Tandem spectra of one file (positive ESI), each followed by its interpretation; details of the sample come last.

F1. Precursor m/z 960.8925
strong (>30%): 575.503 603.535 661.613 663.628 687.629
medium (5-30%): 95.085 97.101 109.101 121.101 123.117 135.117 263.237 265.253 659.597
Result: triacylglycerol; TG 58:2; C61H114O6; [M+NH4]+. Retention time: 30.0 min.
Peak assignments: 95.085: C7H11+; 97.101: C7H13+; 109.101: C8H13+; 121.101: C9H13+; 123.117: C9H15+; 135.117: C10H15+; 263.237: C18H31O+; 265.253: C18H33O+; 575.503: C37H67O4+; 603.535: C39H71O4+; 659.597: C43H79O4+; 661.613: C43H81O4+; 663.628: C43H83O4+; 687.629: C45H83O4+

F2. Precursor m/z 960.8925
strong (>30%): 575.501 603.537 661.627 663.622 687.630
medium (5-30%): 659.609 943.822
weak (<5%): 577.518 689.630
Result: triacylglycerol; TG 58:2; C61H114O6; [M+NH4]+. Retention time: 30.0 min.
Peak assignments: 575.501: C37H67O4+; 603.537: C39H71O4+; 687.630: C45H83O4+

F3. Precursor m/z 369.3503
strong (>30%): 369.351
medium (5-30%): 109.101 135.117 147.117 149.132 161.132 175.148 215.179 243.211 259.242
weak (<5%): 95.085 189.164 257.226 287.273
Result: Composition C27H45+; not identified further. Class: Steroids and steroid derivatives. Retention time: 30.1 min.
Peak assignments: 95.085: C7H11+; 109.101: C8H13+; 135.117: C10H15+; 147.117: C11H15+; 149.132: C11H17+; 161.132: C12H17+; 175.148: C13H19+; 189.164: C14H21+; 215.179: C16H23+; 243.211: C18H27+; 257.226: C19H29+; 259.242: C19H31+; 287.273: C21H35+ (C6H10 lost); 369.351: precursor

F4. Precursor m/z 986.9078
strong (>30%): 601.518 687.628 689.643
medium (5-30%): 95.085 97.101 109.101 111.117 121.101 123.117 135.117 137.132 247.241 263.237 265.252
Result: triacylglycerol; TG 60:3; C63H116O6; [M+NH4]+. Retention time: 30.1 min.
Peak assignments: 95.085: C7H11+; 97.101: C7H13+; 109.101: C8H13+; 111.117: C8H15+; 121.101: C9H13+; 123.117: C9H15+; 135.117: C10H15+; 137.132: C10H17+; 247.241: C18H31+; 263.237: C18H31O+; 265.252: C18H33O+; 601.518: C39H69O4+; 687.628: C45H83O4+; 689.643: C45H85O4+

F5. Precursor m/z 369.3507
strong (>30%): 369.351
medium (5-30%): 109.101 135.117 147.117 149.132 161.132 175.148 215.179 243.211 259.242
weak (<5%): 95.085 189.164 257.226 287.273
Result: Composition C27H45+; not identified further. Retention time: 30.2 min.
Peak assignments: 95.085: C7H11+; 109.101: C8H13+; 135.117: C10H15+; 147.117: C11H15+; 149.132: C11H17+; 161.132: C12H17+; 175.148: C13H19+; 189.164: C14H21+; 215.179: C16H23+; 243.211: C18H27+; 257.226: C19H29+; 259.242: C19H31+; 287.273: C21H35+ (C6H10 lost); 369.351: precursor

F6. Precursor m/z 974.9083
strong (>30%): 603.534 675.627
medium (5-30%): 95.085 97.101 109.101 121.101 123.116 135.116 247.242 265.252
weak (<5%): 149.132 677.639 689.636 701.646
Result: [M+NH4]+ of TG 59:2, C62H116O6 (rule-based lipid annotation). Retention time: 30.3 min.
Peak assignments: 95.085: C7H11+; 97.101: C7H13+; 109.101: C8H13+; 121.101: C9H13+; 123.116: C9H15+; 135.116: C10H15+; 149.132: C11H17+; 247.242: C18H31+; 265.252: C18H33O+; 603.534: C39H71O4+; 675.627: C44H83O4+

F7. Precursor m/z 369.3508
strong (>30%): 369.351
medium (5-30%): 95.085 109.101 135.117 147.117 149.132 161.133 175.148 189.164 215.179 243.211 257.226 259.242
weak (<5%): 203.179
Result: Composition C27H45+; not identified further. Class: Steroids and steroid derivatives. Retention time: 30.4 min.
Peak assignments: 95.085: C7H11+; 109.101: C8H13+; 135.117: C10H15+; 147.117: C11H15+; 149.132: C11H17+; 161.133: C12H17+; 175.148: C13H19+; 189.164: C14H21+; 203.179: C15H23+; 215.179: C16H23+; 243.211: C18H27+; 257.226: C19H29+; 259.242: C19H31+; 369.351: precursor

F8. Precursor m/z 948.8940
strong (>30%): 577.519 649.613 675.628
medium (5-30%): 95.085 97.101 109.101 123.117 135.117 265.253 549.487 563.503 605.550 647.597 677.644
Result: Level 3: TG 57:1 | C60H114O6 | [M+NH4]+. Retention time: 30.4 min.
Peak assignments: 95.085: C7H11+; 97.101: C7H13+; 109.101: C8H13+; 123.117: C9H15+; 135.117: C10H15+; 265.253: C18H33O+; 549.487: C35H65O4+; 563.503: C36H67O4+; 577.519: C37H69O4+; 605.550: C39H73O4+; 647.597: C42H79O4+; 649.613: C42H81O4+; 675.628: C44H83O4+; 677.644: C44H85O4+

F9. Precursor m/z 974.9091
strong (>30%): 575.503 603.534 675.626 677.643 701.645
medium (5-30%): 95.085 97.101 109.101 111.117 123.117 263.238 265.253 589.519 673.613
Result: [M+NH4]+ of TG 59:2, C62H116O6 (rule-based lipid annotation). Retention time: 30.5 min.
Peak assignments: 95.085: C7H11+; 97.101: C7H13+; 109.101: C8H13+; 111.117: C8H15+; 123.117: C9H15+; 263.238: C18H31O+; 265.253: C18H33O+; 575.503: C37H67O4+; 589.519: C38H69O4+; 603.534: C39H71O4+; 673.613: C44H81O4+; 675.626: C44H83O4+; 677.643: C44H85O4+; 701.645: C46H85O4+

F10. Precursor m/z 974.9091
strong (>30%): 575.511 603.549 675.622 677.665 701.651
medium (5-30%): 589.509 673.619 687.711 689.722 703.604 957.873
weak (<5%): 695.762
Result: Composition C62H120NO6+; not identified further. Retention time: 30.5 min.

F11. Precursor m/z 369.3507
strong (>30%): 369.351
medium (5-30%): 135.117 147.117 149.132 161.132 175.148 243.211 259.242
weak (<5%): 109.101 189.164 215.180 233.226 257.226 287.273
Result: Composition C27H45+; not identified further. Retention time: 30.5 min.
Peak assignments: 109.101: C8H13+; 135.117: C10H15+; 147.117: C11H15+; 149.132: C11H17+; 161.132: C12H17+; 175.148: C13H19+; 189.164: C14H21+; 215.180: C16H23+; 233.226: C17H29+; 243.211: C18H27+; 257.226: C19H29+; 259.242: C19H31+; 287.273: C21H35+ (C6H10 lost); 369.351: precursor

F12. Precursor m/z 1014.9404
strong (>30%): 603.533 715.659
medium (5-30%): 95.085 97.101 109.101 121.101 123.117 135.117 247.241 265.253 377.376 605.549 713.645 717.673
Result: Level 3: TG 62:3 | C65H120O6 | [M+NH4]+. Only the total of carbons and double bonds is known. Retention time: 30.6 min.
Peak assignments: 95.085: C7H11+; 97.101: C7H13+; 109.101: C8H13+; 121.101: C9H13+; 123.117: C9H15+; 135.117: C10H15+; 247.241: C18H31+; 265.253: C18H33O+; 377.376: C26H49O+; 603.533: C39H71O4+; 605.549: C39H73O4+; 713.645: C47H85O4+; 715.659: C47H87O4+; 717.673: C47H89O4+

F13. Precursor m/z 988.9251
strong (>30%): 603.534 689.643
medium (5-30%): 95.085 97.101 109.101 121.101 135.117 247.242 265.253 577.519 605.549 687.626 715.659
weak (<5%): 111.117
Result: [M+NH4]+ of TG 60:2, C63H118O6 (rule-based lipid annotation). Retention time: 30.7 min.
Peak assignments: 95.085: C7H11+; 97.101: C7H13+; 109.101: C8H13+; 111.117: C8H15+; 121.101: C9H13+; 135.117: C10H15+; 247.242: C18H31+; 265.253: C18H33O+; 577.519: C37H69O4+; 603.534: C39H71O4+; 605.549: C39H73O4+; 687.626: C45H83O4+; 689.643: C45H85O4+; 715.659: C47H87O4+

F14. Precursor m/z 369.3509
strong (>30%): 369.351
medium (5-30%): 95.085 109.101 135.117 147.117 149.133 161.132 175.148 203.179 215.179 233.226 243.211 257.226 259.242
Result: Composition C27H45+; not identified further. Retention time: 30.7 min.
Peak assignments: 95.085: C7H11+; 109.101: C8H13+; 135.117: C10H15+; 147.117: C11H15+; 149.133: C11H17+; 161.132: C12H17+; 175.148: C13H19+; 203.179: C15H23+; 215.179: C16H23+; 233.226: C17H29+; 243.211: C18H27+; 257.226: C19H29+; 259.242: C19H31+; 369.351: precursor

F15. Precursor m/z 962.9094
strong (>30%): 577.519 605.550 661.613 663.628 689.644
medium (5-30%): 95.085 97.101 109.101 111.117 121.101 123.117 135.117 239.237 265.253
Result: triacylglycerol; TG 58:1; C61H116O6; [M+NH4]+. Retention time: 30.7 min.
Peak assignments: 95.085: C7H11+; 97.101: C7H13+; 109.101: C8H13+; 111.117: C8H15+; 121.101: C9H13+; 123.117: C9H15+; 135.117: C10H15+; 239.237: C16H31O+; 265.253: C18H33O+; 577.519: C37H69O4+; 605.550: C39H73O4+; 661.613: C43H81O4+; 663.628: C43H83O4+; 689.644: C45H85O4+

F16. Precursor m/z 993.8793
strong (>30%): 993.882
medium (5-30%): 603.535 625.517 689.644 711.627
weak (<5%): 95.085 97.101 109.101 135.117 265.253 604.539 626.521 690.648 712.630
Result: Tentative composition C63H118NaO6+. Retention time: 30.8 min.
Peak assignments: 95.085: C7H11+; 135.117: C10H15+; 265.253: C18H33O+; 603.535: C39H71O4+; 625.517: C39H70NaO4+; 993.882: precursor

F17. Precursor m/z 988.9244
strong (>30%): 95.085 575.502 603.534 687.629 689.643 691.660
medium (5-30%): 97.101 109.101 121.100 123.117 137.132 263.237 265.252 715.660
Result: Lipid: TG 60:2 (C63H118O6, [M+NH4]+). Retention time: 30.9 min.
Peak assignments: 95.085: C7H11+; 97.101: C7H13+; 109.101: C8H13+; 121.100: C9H13+; 123.117: C9H15+; 137.132: C10H17+; 263.237: C18H31O+; 265.252: C18H33O+; 575.502: C37H67O4+; 603.534: C39H71O4+; 687.629: C45H83O4+; 689.643: C45H85O4+; 691.660: C45H87O4+; 715.660: C47H87O4+

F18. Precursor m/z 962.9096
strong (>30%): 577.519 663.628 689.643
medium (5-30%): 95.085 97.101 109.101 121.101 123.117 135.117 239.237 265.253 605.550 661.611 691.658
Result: [M+NH4]+ of TG 58:1, C61H116O6 (rule-based lipid annotation). Only the total of carbons and double bonds is known. Retention time: 30.9 min.
Peak assignments: 95.085: C7H11+; 97.101: C7H13+; 109.101: C8H13+; 121.101: C9H13+; 123.117: C9H15+; 135.117: C10H15+; 239.237: C16H31O+; 265.253: C18H33O+; 577.519: C37H69O4+; 605.550: C39H73O4+; 661.611: C43H81O4+; 663.628: C43H83O4+; 689.643: C45H85O4+; 691.658: C45H87O4+

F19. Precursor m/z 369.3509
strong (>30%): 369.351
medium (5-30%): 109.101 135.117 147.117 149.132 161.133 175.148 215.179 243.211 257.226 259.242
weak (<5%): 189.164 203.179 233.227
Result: Composition C27H45+; not identified further. Class: Steroids and steroid derivatives. Retention time: 31.0 min.
Peak assignments: 109.101: C8H13+; 135.117: C10H15+; 147.117: C11H15+; 149.132: C11H17+; 161.133: C12H17+; 175.148: C13H19+; 189.164: C14H21+; 203.179: C15H23+; 215.179: C16H23+; 233.227: C17H29+; 243.211: C18H27+; 257.226: C19H29+; 259.242: C19H31+; 369.351: precursor

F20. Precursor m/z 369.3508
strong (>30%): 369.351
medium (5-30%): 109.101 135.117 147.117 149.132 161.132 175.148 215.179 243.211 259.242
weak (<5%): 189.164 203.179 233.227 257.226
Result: Composition C27H45+; not identified further. Retention time: 31.2 min.
Peak assignments: 109.101: C8H13+; 135.117: C10H15+; 147.117: C11H15+; 149.132: C11H17+; 161.132: C12H17+; 175.148: C13H19+; 189.164: C14H21+; 203.179: C15H23+; 215.179: C16H23+; 233.227: C17H29+; 243.211: C18H27+; 257.226: C19H29+; 259.242: C19H31+; 369.351: precursor

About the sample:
Organism: Homo sapiens
Mass spectrometer: LTQ Velos ETD
Method: LC-MS/MS lipidomics positive mode
Clinical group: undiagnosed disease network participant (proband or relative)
Material: blood plasma
Title: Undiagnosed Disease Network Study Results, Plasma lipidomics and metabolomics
